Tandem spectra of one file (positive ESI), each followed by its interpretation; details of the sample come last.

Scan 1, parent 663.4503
strong (>30%): 495.2667 [C30H40O4P+] 551.3298 [C34H48O4P+] 607.3913 [C38H56O4P+ (C4H8 lost)] 663.4534 [C42H64O4P+ precursor]
medium (5-30%): 383.1399 [C22H24O4P+] 439.2010 [C26H32O4P+] 496.2700 552.3297 608.3924
weak (<5%): 108.0811 117.0863 175.1289 251.0405 291.2201 327.0836 384.1440 440.2052 553.3450 609.4075
Interpretation: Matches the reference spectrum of Tris(2,4-di-tert-butylphenyl)phosphate. Formula C42H63O4P, ion [M+H]+, structure CC(C)(C)c1ccc(OP(=O)(Oc2ccc(C(C)(C)C)cc2C(C)(C)C)Oc2ccc(C(C)(C)C)cc2C(C)(C)C)c(C(C)(C)C)c1. Class: Organic acids and derivatives / Organic phosphoric acids and derivatives. Eluted at 384 s.

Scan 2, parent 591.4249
strong (>30%): 411.3631 [C29H47O+] 412.3640
medium (5-30%): 413.3709 429.3754 [C29H49O2+] 589.4267 591.4293
weak (<5%): 430.3900
Interpretation: C35H59O7+; most likely C35H58O7 as [M+H]+. No structure assigned. Confidence 0.95. Eluted at 316 s.
Ranked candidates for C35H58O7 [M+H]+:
  CCC(CCC(C)C1CCC2C3C(=O)C=C4CC(OC5OC(CO)C(O)C(O)C5O)CCC4(C)C3CCC12C)C(C)C (0.47)
  something else (0.53)

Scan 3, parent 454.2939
strong (>30%): 313.2735 [C19H37O3+] 454.2896 [C21H45NO7P+ precursor]
medium (5-30%): 110.9767 142.0260 [C2H9NO4P+] 193.1397 216.0591 239.2336 [C16H31O+] 282.2840 314.2852 319.9165 337.1139 351.1835 390.9227 391.2151 393.2477 406.1684 424.1753 429.1811 436.2605 436.2845 [C21H43NO6P+ (H2O lost)] 437.3100 438.6905
Interpretation: Lipid: LPE 16:0 (C21H44NO7P, [M+H]+). Eluted at 262 s.

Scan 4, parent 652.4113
strong (>30%): 337.1046 635.3857 [C28H59O15+ (NH3 lost)] 652.4105 [C28H62NO15+ precursor]
medium (5-30%): 89.0542 133.0840 [C6H13O3+ (piece *CCOCCOCCO)] 177.1100 [C8H17O4+ (piece *CCOCCOCCOCCO)] 221.1377 [C10H21O5+ (piece *CCOCCOCCOCCOCCO)] 338.1121 636.3842 637.4042
weak (<5%): 131.0688 [C6H11O3+] 134.0860 175.0916 265.1757 405.1930 [C15H33O12+] 517.9910 548.3420 [C27H50NO10+] 558.0908 591.3513 [C26H55O14+ (piece *OCCOCCOCCOCCOCCOCCOCCOCCOCCOCCOCCOCCOCCO)] 622.0492 636.4402 649.3010
Interpretation: C28H58O15, seen as [M+NH4]+; assigned to HO-PEG14-OH, OCCOCCOCCOCCOCCOCCOCCOCCOCCOCCOCCOCCOCCOCCO. Class: Organooxygen compounds. Confidence 0.99. Eluted at 162 s.
Ranked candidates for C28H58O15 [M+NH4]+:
  HO-PEG14-OH, OCCOCCOCCOCCOCCOCCOCCOCCOCCOCCOCCOCCOCCOCCO (0.99)
  something else (0.01)

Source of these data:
Organism or sample type: Homo sapiens
Mass spectrometer: maXis
Clinical group: healthy
Material: feces
Data set: DrugMetabolism
Keywords: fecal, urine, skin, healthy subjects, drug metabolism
